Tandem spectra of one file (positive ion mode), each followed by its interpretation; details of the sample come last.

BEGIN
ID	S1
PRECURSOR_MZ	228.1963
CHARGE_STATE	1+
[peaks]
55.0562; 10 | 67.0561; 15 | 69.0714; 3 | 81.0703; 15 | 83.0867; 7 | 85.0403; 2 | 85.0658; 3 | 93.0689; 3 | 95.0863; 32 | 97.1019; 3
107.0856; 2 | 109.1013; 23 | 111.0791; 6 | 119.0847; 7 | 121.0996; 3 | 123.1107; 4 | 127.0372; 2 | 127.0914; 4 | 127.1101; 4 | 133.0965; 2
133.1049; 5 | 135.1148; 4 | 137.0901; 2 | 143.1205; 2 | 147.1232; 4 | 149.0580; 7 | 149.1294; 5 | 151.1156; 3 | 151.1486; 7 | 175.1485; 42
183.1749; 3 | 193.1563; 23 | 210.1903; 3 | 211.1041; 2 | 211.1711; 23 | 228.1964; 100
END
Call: Ion formula C13H26NO2+; adduct and structure open. Class: Fatty Acyls. Estimated probability 1.00. Retention time: 180 s.
Assigned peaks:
- 81.0703 C6H9+ loss of C7H17NO2
- 85.0658 C5H9O+ loss of C8H17NO
- 93.0689 C7H9+ loss of C6H17NO2
- 95.0863 C7H11+ loss of C6H15NO2
- 97.1019 C7H13+ loss of C6H13NO2
- 107.0856 C8H11+ loss of C5H15NO2
- 109.1013 C8H13+ loss of C5H13NO2
- 119.0847 C9H11+ loss of C4H15NO2
- 151.1486 C11H19+ loss of C2H7NO2
- 175.1485 C13H19+ loss of 2 H2O + NH3
- 183.1749 C12H23O+ loss of CH3NO
- 228.1964 C13H26NO2+ precursor

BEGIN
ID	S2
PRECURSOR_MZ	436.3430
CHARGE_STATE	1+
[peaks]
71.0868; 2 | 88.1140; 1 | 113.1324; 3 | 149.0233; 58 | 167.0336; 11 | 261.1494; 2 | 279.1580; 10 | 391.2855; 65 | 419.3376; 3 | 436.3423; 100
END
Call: C26H46NO4+; most likely C26H42O4 as [M+NH4]+. No structure assigned. Estimated probability 0.94. Retention time: 204 s.
Assigned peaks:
- 113.1324 C8H17+
- 149.0233 C8H5O3+
- 167.0336 C8H7O4+
- 279.1580 C16H23O4+ loss of C10H23N
- 391.2855 C24H39O4+ loss of C2H7N
- 436.3423 C26H46NO4+ precursor

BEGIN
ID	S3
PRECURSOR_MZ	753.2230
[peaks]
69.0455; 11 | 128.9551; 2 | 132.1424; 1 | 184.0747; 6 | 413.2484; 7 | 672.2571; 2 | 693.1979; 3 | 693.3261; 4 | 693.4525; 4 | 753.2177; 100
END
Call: Unknown. Retention time: 285 s.

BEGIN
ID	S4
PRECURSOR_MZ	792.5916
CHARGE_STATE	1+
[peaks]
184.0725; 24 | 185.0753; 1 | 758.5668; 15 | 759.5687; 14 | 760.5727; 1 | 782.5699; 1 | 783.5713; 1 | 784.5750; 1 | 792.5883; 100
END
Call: [M+H]+ of PC O-38:6, C46H82NO7P (rule-based lipid annotation). Retention time: 371 s.
Assigned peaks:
- 184.0725 C5H15NO4P+
- 792.5883 C46H83NO7P+ precursor

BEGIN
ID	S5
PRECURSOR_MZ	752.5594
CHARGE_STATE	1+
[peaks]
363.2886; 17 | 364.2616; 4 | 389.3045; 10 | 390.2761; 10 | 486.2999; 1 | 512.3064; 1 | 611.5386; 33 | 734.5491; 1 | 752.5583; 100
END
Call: C43H79NO7P+; most likely C43H78NO7P as [M+H]+. No structure assigned. Estimated probability 0.94. Retention time: 419 s.
Assigned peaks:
- 363.2886 C23H39O3+
- 364.2616 C18H39NO4P+
- 389.3045 C25H41O3+
- 390.2761 C20H41NO4P+
- 611.5386 C41H71O3+ loss of C2H8NO4P
- 752.5583 C43H79NO7P+ precursor

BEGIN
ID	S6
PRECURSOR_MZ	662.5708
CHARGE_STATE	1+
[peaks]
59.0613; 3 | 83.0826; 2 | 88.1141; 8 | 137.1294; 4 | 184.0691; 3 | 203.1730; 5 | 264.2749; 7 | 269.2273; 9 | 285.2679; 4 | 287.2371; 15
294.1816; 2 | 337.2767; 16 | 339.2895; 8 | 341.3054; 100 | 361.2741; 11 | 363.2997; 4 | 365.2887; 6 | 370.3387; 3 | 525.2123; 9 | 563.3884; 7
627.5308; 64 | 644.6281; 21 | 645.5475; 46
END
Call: DG 18:0_20:4, C41H72O5, [M+NH4]+; diacylglycerol by its class-specific fragments. Retention time: 485 s.
Assigned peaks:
- 269.2273 C20H29+
- 287.2371 C20H31O+
- 337.2767 C24H35N+•
- 339.2895 C21H39O3+
- 341.3054 C21H41O3+
- 361.2741 C23H37O3+
- 645.5475 C41H73O5+ loss of NH3

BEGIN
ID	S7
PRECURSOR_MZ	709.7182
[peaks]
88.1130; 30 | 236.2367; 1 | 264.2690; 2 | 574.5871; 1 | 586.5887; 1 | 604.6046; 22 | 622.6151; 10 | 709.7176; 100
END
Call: Not annotated. Retention time: 506 s.

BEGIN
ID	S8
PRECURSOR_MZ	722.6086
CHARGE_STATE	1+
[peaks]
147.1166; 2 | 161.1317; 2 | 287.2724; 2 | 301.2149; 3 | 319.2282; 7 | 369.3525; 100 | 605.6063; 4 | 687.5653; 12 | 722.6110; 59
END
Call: [M+NH4]+ of CE 20:4;O2, C47H76O4. Estimated probability 0.93. Retention time: 510 s.
Assigned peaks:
- 319.2282 C20H31O3+
- 369.3525 C27H45+
- 722.6110 C47H80NO4+ precursor

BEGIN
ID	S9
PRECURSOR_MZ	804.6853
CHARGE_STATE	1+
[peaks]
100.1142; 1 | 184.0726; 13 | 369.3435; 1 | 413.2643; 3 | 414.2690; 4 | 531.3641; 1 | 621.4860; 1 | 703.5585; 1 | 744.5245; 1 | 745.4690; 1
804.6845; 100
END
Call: ether phosphatidylcholine; PC O-38:0; C46H94NO7P; [M+H]+. Sum composition; the individual chains are not resolved. Retention time: 512 s.
Assigned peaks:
- 184.0726 C5H15NO4P+
- 621.4860 C34H70O7P+ loss of C12H25N
- 804.6845 C46H95NO7P+ precursor

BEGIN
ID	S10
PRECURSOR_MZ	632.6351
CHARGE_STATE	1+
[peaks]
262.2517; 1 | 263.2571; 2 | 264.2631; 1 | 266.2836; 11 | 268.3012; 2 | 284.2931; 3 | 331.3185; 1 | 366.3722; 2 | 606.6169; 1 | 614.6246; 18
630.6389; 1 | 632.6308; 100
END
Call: Ion formula C42H82NO2+; adduct and structure open. Estimated probability 1.00. Retention time: 515 s.
Assigned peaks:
- 266.2836 C18H36N+
- 268.3012 C18H38N+
- 366.3722 C24H48NO+
- 606.6169 C40H80NO2+ loss of C2H2
- 614.6246 C42H80NO+ loss of H2O
- 632.6308 C42H82NO2+ precursor

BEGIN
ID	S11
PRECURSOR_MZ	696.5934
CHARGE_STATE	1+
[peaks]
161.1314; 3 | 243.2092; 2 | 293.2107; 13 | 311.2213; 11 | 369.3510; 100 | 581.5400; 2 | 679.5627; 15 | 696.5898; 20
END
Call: C45H78NO4+; most likely C45H74O4 as [M+NH4]+. No structure assigned. Class: Steroids and steroid derivatives. Estimated probability 0.99. Retention time: 521 s.
Assigned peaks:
- 293.2107 C18H29O3+
- 311.2213 C18H31O4+
- 369.3510 C27H45+
- 696.5898 C45H78NO4+ precursor

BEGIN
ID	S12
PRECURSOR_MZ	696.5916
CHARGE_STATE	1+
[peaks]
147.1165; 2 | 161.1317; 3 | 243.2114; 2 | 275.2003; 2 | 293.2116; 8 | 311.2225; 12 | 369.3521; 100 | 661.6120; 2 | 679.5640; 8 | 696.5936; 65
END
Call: C45H78NO4+; most likely C45H74O4 as [M+NH4]+. No structure assigned. Class: Steroids and steroid derivatives. Estimated probability 0.99. Retention time: 554 s.
Assigned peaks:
- 293.2116 C18H29O3+
- 311.2225 C18H31O4+
- 369.3521 C27H45+
- 679.5640 C45H75O4+ loss of NH3
- 696.5936 C45H78NO4+ precursor

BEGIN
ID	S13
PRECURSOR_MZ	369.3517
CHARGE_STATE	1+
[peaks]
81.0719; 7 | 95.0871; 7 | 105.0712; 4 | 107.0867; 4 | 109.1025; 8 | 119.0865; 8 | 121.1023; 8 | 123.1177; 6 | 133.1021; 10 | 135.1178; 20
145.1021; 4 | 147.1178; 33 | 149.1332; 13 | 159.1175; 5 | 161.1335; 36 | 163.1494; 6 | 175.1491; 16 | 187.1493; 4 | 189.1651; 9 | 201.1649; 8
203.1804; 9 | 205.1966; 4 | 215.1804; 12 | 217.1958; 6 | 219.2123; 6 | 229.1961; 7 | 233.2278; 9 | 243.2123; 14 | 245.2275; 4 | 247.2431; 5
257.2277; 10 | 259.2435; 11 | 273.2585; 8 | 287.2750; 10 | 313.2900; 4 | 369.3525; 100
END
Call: Ion formula C27H45+; adduct and structure open. May be an in-source fragment. Estimated probability 0.98. Retention time: 630 s.
Assigned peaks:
- 119.0865 C9H11+
- 123.1177 C9H15+
- 133.1021 C10H13+
- 135.1178 C10H15+
- 145.1021 C11H13+
- 147.1178 C11H15+
- 149.1332 C11H17+
- 159.1175 C12H15+
- 161.1335 C12H17+
- 175.1491 C13H19+ loss of C14H26
- 201.1649 C15H21+ loss of C12H24
- 203.1804 C15H23+ loss of C12H22
- 215.1804 C16H23+ loss of C11H22
- 217.1958 C16H25+ loss of C11H20
- 229.1961 C17H25+ loss of C10H20
- 245.2275 C18H29+ loss of C9H16
- 247.2431 C18H31+ loss of C9H14
- 257.2277 C19H29+ loss of C8H16
- 259.2435 C19H31+ loss of C8H14
- 273.2585 C20H33+ loss of C7H12
- 287.2750 C21H35+ loss of C6H10
- 313.2900 C23H37+ loss of C4H8
- 369.3525 C27H45+ precursor

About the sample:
Run type: pooled QC
Method: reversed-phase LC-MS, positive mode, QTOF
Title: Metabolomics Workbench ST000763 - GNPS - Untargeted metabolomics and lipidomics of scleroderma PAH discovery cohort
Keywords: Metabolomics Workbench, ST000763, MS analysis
